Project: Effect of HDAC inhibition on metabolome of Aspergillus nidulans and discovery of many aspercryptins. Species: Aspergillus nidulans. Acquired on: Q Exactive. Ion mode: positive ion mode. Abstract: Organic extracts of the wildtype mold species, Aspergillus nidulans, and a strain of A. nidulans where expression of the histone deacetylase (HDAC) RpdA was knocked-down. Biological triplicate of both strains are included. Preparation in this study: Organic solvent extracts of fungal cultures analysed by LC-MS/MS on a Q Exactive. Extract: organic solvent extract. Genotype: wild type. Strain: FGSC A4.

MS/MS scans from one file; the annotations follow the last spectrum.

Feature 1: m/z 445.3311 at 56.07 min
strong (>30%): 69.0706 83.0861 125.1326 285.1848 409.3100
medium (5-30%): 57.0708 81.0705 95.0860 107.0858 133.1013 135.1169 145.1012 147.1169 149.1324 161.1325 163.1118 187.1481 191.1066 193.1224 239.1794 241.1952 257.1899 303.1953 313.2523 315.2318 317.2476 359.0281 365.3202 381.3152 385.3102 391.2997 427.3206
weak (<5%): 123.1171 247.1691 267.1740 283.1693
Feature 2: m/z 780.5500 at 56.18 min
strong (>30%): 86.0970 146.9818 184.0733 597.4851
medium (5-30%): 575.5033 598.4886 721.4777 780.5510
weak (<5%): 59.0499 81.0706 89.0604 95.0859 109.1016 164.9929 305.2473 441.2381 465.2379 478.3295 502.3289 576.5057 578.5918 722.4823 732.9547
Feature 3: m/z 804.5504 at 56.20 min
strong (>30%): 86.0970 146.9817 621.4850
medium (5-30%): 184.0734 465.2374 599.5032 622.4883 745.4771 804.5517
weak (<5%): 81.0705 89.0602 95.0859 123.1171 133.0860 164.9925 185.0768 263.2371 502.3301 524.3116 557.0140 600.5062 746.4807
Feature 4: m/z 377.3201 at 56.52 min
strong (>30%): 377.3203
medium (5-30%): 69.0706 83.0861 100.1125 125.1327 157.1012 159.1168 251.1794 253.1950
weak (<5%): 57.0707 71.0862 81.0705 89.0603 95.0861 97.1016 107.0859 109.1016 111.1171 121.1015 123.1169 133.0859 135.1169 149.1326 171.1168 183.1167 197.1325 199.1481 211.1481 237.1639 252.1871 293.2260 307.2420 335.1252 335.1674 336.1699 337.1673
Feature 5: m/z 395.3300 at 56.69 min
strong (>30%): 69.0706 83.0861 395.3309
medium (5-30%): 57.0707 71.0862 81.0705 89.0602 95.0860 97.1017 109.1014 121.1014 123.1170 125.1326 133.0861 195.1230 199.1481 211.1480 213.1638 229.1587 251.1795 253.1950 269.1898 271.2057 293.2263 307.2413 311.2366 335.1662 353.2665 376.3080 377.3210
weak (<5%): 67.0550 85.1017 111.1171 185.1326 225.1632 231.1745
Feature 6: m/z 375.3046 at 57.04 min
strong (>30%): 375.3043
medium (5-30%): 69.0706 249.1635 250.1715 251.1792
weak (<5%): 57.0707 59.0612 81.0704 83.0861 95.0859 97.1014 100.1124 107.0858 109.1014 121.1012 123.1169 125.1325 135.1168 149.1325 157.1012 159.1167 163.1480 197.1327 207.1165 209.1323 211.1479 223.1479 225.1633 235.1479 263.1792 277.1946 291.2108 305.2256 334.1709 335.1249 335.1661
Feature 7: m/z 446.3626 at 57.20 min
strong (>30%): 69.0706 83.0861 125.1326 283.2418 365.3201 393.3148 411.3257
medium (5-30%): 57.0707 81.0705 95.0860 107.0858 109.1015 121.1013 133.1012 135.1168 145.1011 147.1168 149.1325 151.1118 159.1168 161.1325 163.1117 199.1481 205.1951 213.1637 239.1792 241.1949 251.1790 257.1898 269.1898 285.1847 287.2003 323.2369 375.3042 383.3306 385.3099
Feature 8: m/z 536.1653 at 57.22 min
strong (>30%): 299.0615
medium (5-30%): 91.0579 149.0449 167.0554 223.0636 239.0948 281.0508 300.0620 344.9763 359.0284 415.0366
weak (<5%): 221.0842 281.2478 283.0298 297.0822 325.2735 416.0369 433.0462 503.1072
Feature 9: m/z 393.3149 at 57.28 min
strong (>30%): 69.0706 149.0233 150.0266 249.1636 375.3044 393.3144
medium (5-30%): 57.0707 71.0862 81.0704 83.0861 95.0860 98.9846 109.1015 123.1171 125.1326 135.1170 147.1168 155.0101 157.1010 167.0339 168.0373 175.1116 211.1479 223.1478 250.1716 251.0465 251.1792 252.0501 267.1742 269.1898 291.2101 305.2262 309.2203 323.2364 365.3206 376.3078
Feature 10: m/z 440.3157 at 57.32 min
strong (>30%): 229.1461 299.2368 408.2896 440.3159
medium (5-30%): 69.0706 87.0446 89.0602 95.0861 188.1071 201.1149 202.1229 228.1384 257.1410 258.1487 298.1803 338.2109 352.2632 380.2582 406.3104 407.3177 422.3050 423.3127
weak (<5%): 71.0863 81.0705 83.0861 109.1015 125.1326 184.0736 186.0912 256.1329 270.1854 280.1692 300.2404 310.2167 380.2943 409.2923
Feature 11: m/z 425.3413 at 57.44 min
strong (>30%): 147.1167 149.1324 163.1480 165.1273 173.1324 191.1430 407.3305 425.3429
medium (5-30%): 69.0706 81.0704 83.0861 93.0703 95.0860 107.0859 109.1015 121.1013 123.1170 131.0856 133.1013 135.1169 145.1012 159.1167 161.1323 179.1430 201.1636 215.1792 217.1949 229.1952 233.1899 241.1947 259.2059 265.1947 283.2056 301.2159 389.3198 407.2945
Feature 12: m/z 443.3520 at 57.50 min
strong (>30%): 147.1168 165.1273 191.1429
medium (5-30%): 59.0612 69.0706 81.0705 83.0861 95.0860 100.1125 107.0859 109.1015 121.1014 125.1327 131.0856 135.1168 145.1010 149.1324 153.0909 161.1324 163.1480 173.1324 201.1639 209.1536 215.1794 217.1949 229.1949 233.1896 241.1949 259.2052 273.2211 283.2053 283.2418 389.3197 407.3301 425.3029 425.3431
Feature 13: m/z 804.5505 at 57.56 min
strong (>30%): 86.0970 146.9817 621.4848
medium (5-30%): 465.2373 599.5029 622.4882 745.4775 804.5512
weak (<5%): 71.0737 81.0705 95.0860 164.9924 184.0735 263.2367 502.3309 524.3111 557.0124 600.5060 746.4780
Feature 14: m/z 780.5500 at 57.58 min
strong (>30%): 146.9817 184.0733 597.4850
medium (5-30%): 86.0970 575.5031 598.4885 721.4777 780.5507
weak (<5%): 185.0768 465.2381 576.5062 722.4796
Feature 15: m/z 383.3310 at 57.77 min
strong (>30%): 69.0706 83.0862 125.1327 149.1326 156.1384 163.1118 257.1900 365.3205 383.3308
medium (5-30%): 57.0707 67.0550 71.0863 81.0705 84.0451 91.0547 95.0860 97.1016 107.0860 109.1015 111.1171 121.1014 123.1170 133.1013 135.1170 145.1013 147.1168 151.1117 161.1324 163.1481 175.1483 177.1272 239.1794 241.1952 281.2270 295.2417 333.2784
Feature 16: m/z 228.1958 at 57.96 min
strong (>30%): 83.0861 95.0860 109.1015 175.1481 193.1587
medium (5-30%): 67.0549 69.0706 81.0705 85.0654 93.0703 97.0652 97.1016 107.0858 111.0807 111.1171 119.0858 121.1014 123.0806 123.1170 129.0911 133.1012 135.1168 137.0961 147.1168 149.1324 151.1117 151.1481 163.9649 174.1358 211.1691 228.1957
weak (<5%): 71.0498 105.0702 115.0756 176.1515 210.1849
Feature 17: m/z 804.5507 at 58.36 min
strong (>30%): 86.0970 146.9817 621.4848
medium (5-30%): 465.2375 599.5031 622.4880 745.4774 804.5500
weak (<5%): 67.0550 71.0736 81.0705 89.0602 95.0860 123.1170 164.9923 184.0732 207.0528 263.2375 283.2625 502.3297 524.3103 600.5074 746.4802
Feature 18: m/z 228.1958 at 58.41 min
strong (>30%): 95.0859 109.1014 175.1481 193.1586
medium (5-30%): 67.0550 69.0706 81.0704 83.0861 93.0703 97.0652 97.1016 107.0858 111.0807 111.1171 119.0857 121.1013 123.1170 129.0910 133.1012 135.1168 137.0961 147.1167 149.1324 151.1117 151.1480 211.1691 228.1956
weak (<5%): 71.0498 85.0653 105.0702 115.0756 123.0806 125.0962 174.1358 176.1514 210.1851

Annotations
1 (445.3311): The ion is C28H45O4+.
Peak formulas, by exact mass: 57.0708 = C4H9+; 69.0706 = C5H9+; 81.0705 = C6H9+; 83.0861 = C6H11+; 95.0860 = C7H11+; 107.0858 = C8H11+; 123.1171 = C9H15+; 125.1326 = C9H17+; 133.1013 = C10H13+; 135.1169 = C10H15+; 145.1012 = C11H13+; 147.1169 = C11H15+; 149.1324 = C11H17+; 161.1325 = C12H17+; 163.1118 = C11H15O+; 187.1481 = C14H19+; 191.1066 = C12H15O2+; 193.1224 = C12H17O2+; 239.1794 = C18H23+; 241.1952 = C18H25+; 247.1691 = C16H23O2+ (C12H22O2 lost); 257.1899 = C18H25O+ (C10H20O3 lost); 285.1848 = C19H25O2+ (C9H20O2 lost); 303.1953 = C19H27O3+ (C9H18O lost); 315.2318 = C21H31O2+ (C7H14O2 lost); 317.2476 = C21H33O2+ (C7H12O2 lost); 365.3202 = C27H41+ (CH4O4 lost); 381.3152 = C27H41O+ (CH2O2 + H2O lost); 385.3102 = C26H41O2+ (C2H4O2 lost); 391.2997 = C28H39O+ (3 H2O lost); 409.3100 = C28H41O2+ (2 H2O lost); 427.3206 = C28H43O3+ (H2O lost)
2 (780.5500): C42H80NNaO8P+; most likely C42H80NO8P as [M+Na]+. No structure assigned. Likely class: Glycerophospholipids.
Peak formulas, by exact mass: 86.0970 = C5H12N+; 146.9818 = C2H5NaO4P+; 465.2379 = C23H39NaO6P+; 721.4777 = C39H71NaO8P+ (C3H9N lost); 780.5510 = C42H80NNaO8P+ (precursor)
3 (804.5504): C44H80NNaO8P+; most likely C44H80NO8P as [M+Na]+. No structure assigned.
Peak formulas, by exact mass: 86.0970 = C5H12N+; 146.9817 = C2H5NaO4P+; 745.4771 = C41H71NaO8P+ (C3H9N lost); 804.5517 = C44H80NNaO8P+ (precursor)
4 (377.3201): The ion is C28H41+.
Possible structures for C28H44O2 [M+H-2H2O]+ (probability): CC1=C(C=CC2=CCCC3(C)C2CCC3C(C)C=CC(C)C(C)C)CC(O)CC1O 0.06; CC(C)C(C)C=CC(C)C1CCC2C3=C(CCC21C)C1(C)CCC(O)CC1(O)C=C3 (in silico) 0.05; none of these 0.89
Peak formulas, by exact mass: 57.0707 = C4H9+; 69.0706 = C5H9+; 71.0862 = C5H11+; 81.0705 = C6H9+; 83.0861 = C6H11+; 95.0861 = C7H11+; 97.1016 = C7H13+; 107.0859 = C8H11+; 109.1016 = C8H13+; 111.1171 = C8H15+; 121.1015 = C9H13+; 123.1169 = C9H15+; 125.1327 = C9H17+; 135.1169 = C10H15+; 149.1326 = C11H17+; 157.1012 = C12H13+; 159.1168 = C12H15+; 171.1168 = C13H15+; 183.1167 = C14H15+ (C14H26 lost); 197.1325 = C15H17+ (C13H24 lost); 199.1481 = C15H19+ (C13H22 lost); 211.1481 = C16H19+ (C12H22 lost); 237.1639 = C18H21+ (C10H20 lost); 251.1794 = C19H23+ (C9H18 lost); 252.1871 = C19H24+•; 253.1950 = C19H25+ (C9H16 lost); 307.2420 = C23H31+ (C5H10 lost); 377.3203 = C28H41+ (precursor)
5 (395.3300): The ion is C28H43O+.
Possible structures (probability): CC(C)C(C)C=CC(C)C1CC=C2C3=C(CCC21C)C1(C)CCC(O)CC1=CC3 as [M+H]+ 0.14; Cerevisterol, CC(C)C(C)C=CC(C)C1CCC2C3=CC(O)C4(O)CC(O)CCC4(C)C3CCC21C as [M+H-2H2O]+ 0.05; Ergosta-4,6,8,22E-tetraen-11beta-OL, CC(C)C(C)C=CC(C)C1CCC2C3=C(C(O)CC21C)C1(C)CCCC=C1C=C3 as [M+H]+ 0.04; 5,6-Epoxyergosterol, CC(C)C(C)C=CC(C)C1CCC2C3=CC4OC45CC(O)CCC5(C)C3CCC21C as [M+H-H2O]+ 0.03; none of these 0.74
Peak formulas, by exact mass: 57.0707 = C4H9+; 69.0706 = C5H9+; 71.0862 = C5H11+; 81.0705 = C6H9+; 83.0861 = C6H11+; 85.1017 = C6H13+; 95.0860 = C7H11+; 97.1017 = C7H13+; 109.1014 = C8H13+; 121.1014 = C9H13+; 123.1170 = C9H15+; 125.1326 = C9H17+; 185.1326 = C14H17+; 199.1481 = C15H19+ (C13H24O lost); 211.1480 = C16H19+ (C12H24O lost); 213.1638 = C16H21+ (C12H22O lost); 229.1587 = C16H21O+ (C12H22 lost); 251.1795 = C19H23+ (C9H20O lost); 253.1950 = C19H25+ (C9H18O lost); 269.1898 = C19H25O+ (C9H18 lost); 271.2057 = C19H27O+ (C9H16 lost); 293.2263 = C22H29+ (C6H14O lost); 377.3210 = C28H41+ (H2O lost); 395.3309 = C28H43O+ (precursor)
6 (375.3046): The ion is C28H39+.
Peak formulas, by exact mass: 57.0707 = C4H9+; 69.0706 = C5H9+; 81.0704 = C6H9+; 83.0861 = C6H11+; 95.0859 = C7H11+; 97.1014 = C7H13+; 107.0858 = C8H11+; 109.1014 = C8H13+; 121.1012 = C9H13+; 123.1169 = C9H15+; 125.1325 = C9H17+; 135.1168 = C10H15+; 149.1325 = C11H17+; 157.1012 = C12H13+; 159.1167 = C12H15+; 163.1480 = C12H19+; 197.1327 = C15H17+ (C13H22 lost); 207.1165 = C16H15+ (C12H24 lost); 209.1323 = C16H17+ (C12H22 lost); 211.1479 = C16H19+ (C12H20 lost); 223.1479 = C17H19+ (C11H20 lost); 235.1479 = C18H19+ (C10H20 lost); 249.1635 = C19H21+ (C9H18 lost); 250.1715 = C19H22+•; 251.1792 = C19H23+ (C9H16 lost); 263.1792 = C20H23+ (C8H16 lost); 291.2108 = C22H27+ (C6H12 lost); 375.3043 = C28H39+ (precursor)
7 (446.3626): C28H48NO3+; most likely C28H44O3 as [M+NH4]+. No structure assigned.
Possible structures for C28H44O3 [M+NH4]+ (probability): Ergosterol peroxide, CC(C)C(C)C=CC(C)C1CCC2C1(C)CCC1C23C=CC2(CC(O)CCC12C)OO3 0.30; none of these 0.70
Peak formulas, by exact mass: 57.0707 = C4H9+; 69.0706 = C5H9+; 81.0705 = C6H9+; 83.0861 = C6H11+; 95.0860 = C7H11+; 107.0858 = C8H11+; 109.1015 = C8H13+; 121.1013 = C9H13+; 125.1326 = C9H17+; 133.1012 = C10H13+; 135.1168 = C10H15+; 145.1011 = C11H13+; 147.1168 = C11H15+; 149.1325 = C11H17+; 151.1118 = C10H15O+; 159.1168 = C12H15+; 161.1325 = C12H17+; 163.1117 = C11H15O+; 199.1481 = C15H19+; 205.1951 = C15H25+; 213.1637 = C16H21+; 239.1792 = C18H23+; 241.1949 = C18H25+; 257.1898 = C18H25O+ (C10H23NO2 lost); 283.2418 = C21H31+ (C7H17NO3 lost); 287.2003 = C19H27O2+ (C9H21NO lost); 365.3201 = C27H41+ (CH7NO3 lost); 383.3306 = C27H43O+ (CH5NO2 lost); 385.3099 = C26H41O2+ (C2H7NO lost); 393.3148 = C28H41O+ (2 H2O + NH3 lost); 411.3257 = C28H43O2+ (H2O + NH3 lost)
8 (536.1653): Unassigned.
9 (393.3149): The ion is C28H41O+.
Peak formulas, by exact mass: 57.0707 = C4H9+; 69.0706 = C5H9+; 71.0862 = C5H11+; 81.0704 = C6H9+; 83.0861 = C6H11+; 95.0860 = C7H11+; 109.1015 = C8H13+; 123.1171 = C9H15+; 125.1326 = C9H17+; 135.1170 = C10H15+; 147.1168 = C11H15+; 157.1010 = C12H13+; 175.1116 = C12H15O+; 211.1479 = C16H19+ (C12H22O lost); 223.1478 = C17H19+ (C11H22O lost); 249.1636 = C19H21+ (C9H20O lost); 251.1792 = C19H23+ (C9H18O lost); 267.1742 = C19H23O+ (C9H18 lost); 269.1898 = C19H25O+ (C9H16 lost); 305.2262 = C23H29+ (C5H12O lost); 365.3206 = C27H41+ (CO lost); 375.3044 = C28H39+ (H2O lost); 393.3144 = C28H41O+ (precursor)
10 (440.3157): The ion is C28H42NO3+.
Peak formulas, by exact mass: 69.0706 = C5H9+; 81.0705 = C6H9+; 83.0861 = C6H11+; 87.0446 = C4H7O2+; 95.0861 = C7H11+; 109.1015 = C8H13+; 188.1071 = C12H14NO+; 201.1149 = C13H15NO+•; 202.1229 = C13H16NO+; 228.1384 = C15H18NO+; 229.1461 = C15H19NO+•; 256.1329 = C16H18NO2+ (C12H24O lost); 258.1487 = C16H20NO2+ (C12H22O lost); 270.1854 = C18H24NO+ (C10H18O2 lost); 298.1803 = C19H24NO2+ (C9H18O lost); 299.2368 = C21H31O+ (C7H11NO2 lost); 310.2167 = C21H28NO+ (C7H14O2 lost); 352.2632 = C24H34NO+ (C4H8O2 lost); 380.2582 = C25H34NO2+ (C3H8O lost); 408.2896 = C27H38NO2+ (CH4O lost); 422.3050 = C28H40NO2+ (H2O lost); 440.3159 = C28H42NO3+ (precursor)
11 (425.3413): Tentative composition C29H45O2+.
Peak formulas, by exact mass: 69.0706 = C5H9+; 81.0704 = C6H9+; 83.0861 = C6H11+; 93.0703 = C7H9+; 95.0860 = C7H11+; 107.0859 = C8H11+; 109.1015 = C8H13+; 121.1013 = C9H13+; 123.1170 = C9H15+; 131.0856 = C10H11+; 133.1013 = C10H13+; 135.1169 = C10H15+; 145.1012 = C11H13+; 147.1167 = C11H15+; 149.1324 = C11H17+; 159.1167 = C12H15+; 161.1323 = C12H17+; 163.1480 = C12H19+; 165.1273 = C11H17O+; 173.1324 = C13H17+; 179.1430 = C12H19O+; 191.1430 = C13H19O+; 201.1636 = C15H21+; 215.1792 = C16H23+; 217.1949 = C16H25+; 229.1952 = C17H25+ (C12H20O2 lost); 233.1899 = C16H25O+ (C13H20O lost); 259.2059 = C18H27O+ (C11H18O lost); 283.2056 = C20H27O+ (C9H18O lost); 301.2159 = C20H29O2+ (C9H16 lost); 407.3305 = C29H43O+ (H2O lost); 425.3429 = C29H45O2+ (precursor)
12 (443.3520): The ion is C29H47O3+.
Peak formulas, by exact mass: 69.0706 = C5H9+; 81.0705 = C6H9+; 83.0861 = C6H11+; 95.0860 = C7H11+; 107.0859 = C8H11+; 109.1015 = C8H13+; 121.1014 = C9H13+; 125.1327 = C9H17+; 131.0856 = C10H11+; 135.1168 = C10H15+; 145.1010 = C11H13+; 147.1168 = C11H15+; 149.1324 = C11H17+; 153.0909 = C9H13O2+; 161.1324 = C12H17+; 163.1480 = C12H19+; 165.1273 = C11H17O+; 173.1324 = C13H17+; 191.1429 = C13H19O+; 201.1639 = C15H21+; 209.1536 = C13H21O2+; 215.1794 = C16H23+; 217.1949 = C16H25+; 229.1949 = C17H25+; 241.1949 = C18H25+; 273.2211 = C19H29O+ (C10H18O2 lost); 283.2418 = C21H31+ (C8H16O3 lost); 425.3431 = C29H45O2+ (H2O lost)
13 (804.5505): C44H80NNaO8P+; most likely C44H80NO8P as [M+Na]+. No structure assigned.
Peak formulas, by exact mass: 86.0970 = C5H12N+; 146.9817 = C2H5NaO4P+; 745.4775 = C41H71NaO8P+ (C3H9N lost); 804.5512 = C44H80NNaO8P+ (precursor)
14 (780.5500): The ion is C42H80NNaO8P+.
Peak formulas, by exact mass: 86.0970 = C5H12N+; 146.9817 = C2H5NaO4P+; 721.4777 = C39H71NaO8P+ (C3H9N lost); 780.5507 = C42H80NNaO8P+ (precursor)
15 (383.3310): The ion is C27H43O+.
Peak formulas, by exact mass: 57.0707 = C4H9+; 67.0550 = C5H7+; 69.0706 = C5H9+; 71.0863 = C5H11+; 81.0705 = C6H9+; 83.0862 = C6H11+; 91.0547 = C7H7+; 95.0860 = C7H11+; 97.1016 = C7H13+; 107.0860 = C8H11+; 109.1015 = C8H13+; 111.1171 = C8H15+; 121.1014 = C9H13+; 123.1170 = C9H15+; 125.1327 = C9H17+; 133.1013 = C10H13+; 135.1170 = C10H15+; 145.1013 = C11H13+; 147.1168 = C11H15+; 149.1326 = C11H17+; 151.1117 = C10H15O+; 161.1324 = C12H17+; 163.1118 = C11H15O+; 163.1481 = C12H19+; 175.1483 = C13H19+; 177.1272 = C12H17O+; 239.1794 = C18H23+ (C9H20O lost); 241.1952 = C18H25+ (C9H18O lost); 257.1900 = C18H25O+ (C9H18 lost); 281.2270 = C21H29+ (C6H14O lost); 365.3205 = C27H41+ (H2O lost); 383.3308 = C27H43O+ (precursor)
16 (228.1958): The ion is C13H26NO2+.
Peak formulas, by exact mass: 67.0549 = C5H7+ (C8H19NO2 lost); 69.0706 = C5H9+ (C8H17NO2 lost); 71.0498 = C4H7O+ (C9H19NO lost); 81.0705 = C6H9+ (C7H17NO2 lost); 83.0861 = C6H11+ (C7H15NO2 lost); 85.0654 = C5H9O+ (C8H17NO lost); 93.0703 = C7H9+ (C6H17NO2 lost); 95.0860 = C7H11+ (C6H15NO2 lost); 97.0652 = C6H9O+ (C7H17NO lost); 97.1016 = C7H13+ (C6H13NO2 lost); 105.0702 = C8H9+ (C5H17NO2 lost); 107.0858 = C8H11+ (C5H15NO2 lost); 109.1015 = C8H13+ (C5H13NO2 lost); 111.0807 = C7H11O+ (C6H15NO lost); 111.1171 = C8H15+ (C5H11NO2 lost); 115.0756 = C6H11O2+ (C7H15N lost); 119.0858 = C9H11+ (C4H15NO2 lost); 121.1014 = C9H13+ (C4H13NO2 lost); 123.0806 = C8H11O+ (C5H15NO lost); 123.1170 = C9H15+ (C4H11NO2 lost); 129.0911 = C7H13O2+ (C6H13N lost); 133.1012 = C10H13+ (C3H13NO2 lost); 135.1168 = C10H15+ (C3H11NO2 lost); 147.1168 = C11H15+ (C2H11NO2 lost); 149.1324 = C11H17+ (C2H9NO2 lost); 151.1117 = C10H15O+ (C3H11NO lost); 151.1481 = C11H19+ (C2H7NO2 lost); 175.1481 = C13H19+ (2 H2O + NH3 lost); 193.1587 = C13H21O+ (H2O + NH3 lost); 210.1849 = C13H24NO+ (H2O lost); 211.1691 = C13H23O2+ (NH3 lost); 228.1957 = C13H26NO2+ (precursor)
17 (804.5507): C44H80NNaO8P+; most likely C44H80NO8P as [M+Na]+. No structure assigned. Likely class: Glycerophospholipids.
Peak formulas, by exact mass: 86.0970 = C5H12N+; 146.9817 = C2H5NaO4P+; 745.4774 = C41H71NaO8P+ (C3H9N lost); 804.5500 = C44H80NNaO8P+ (precursor)
18 (228.1958): The ion is C13H26NO2+. Likely class: Fatty Acyls.
Peak formulas, by exact mass: 67.0550 = C5H7+ (C8H19NO2 lost); 69.0706 = C5H9+ (C8H17NO2 lost); 71.0498 = C4H7O+ (C9H19NO lost); 81.0704 = C6H9+ (C7H17NO2 lost); 83.0861 = C6H11+ (C7H15NO2 lost); 85.0653 = C5H9O+ (C8H17NO lost); 93.0703 = C7H9+ (C6H17NO2 lost); 95.0859 = C7H11+ (C6H15NO2 lost); 97.0652 = C6H9O+ (C7H17NO lost); 97.1016 = C7H13+ (C6H13NO2 lost); 105.0702 = C8H9+ (C5H17NO2 lost); 107.0858 = C8H11+ (C5H15NO2 lost); 109.1014 = C8H13+ (C5H13NO2 lost); 111.0807 = C7H11O+ (C6H15NO lost); 111.1171 = C8H15+ (C5H11NO2 lost); 115.0756 = C6H11O2+ (C7H15N lost); 119.0857 = C9H11+ (C4H15NO2 lost); 121.1013 = C9H13+ (C4H13NO2 lost); 123.0806 = C8H11O+ (C5H15NO lost); 123.1170 = C9H15+ (C4H11NO2 lost); 129.0910 = C7H13O2+ (C6H13N lost); 133.1012 = C10H13+ (C3H13NO2 lost); 135.1168 = C10H15+ (C3H11NO2 lost); 147.1167 = C11H15+ (C2H11NO2 lost); 149.1324 = C11H17+ (C2H9NO2 lost); 151.1117 = C10H15O+ (C3H11NO lost); 151.1480 = C11H19+ (C2H7NO2 lost); 175.1481 = C13H19+ (2 H2O + NH3 lost); 193.1586 = C13H21O+ (H2O + NH3 lost); 211.1691 = C13H23O2+ (NH3 lost); 228.1956 = C13H26NO2+ (precursor)
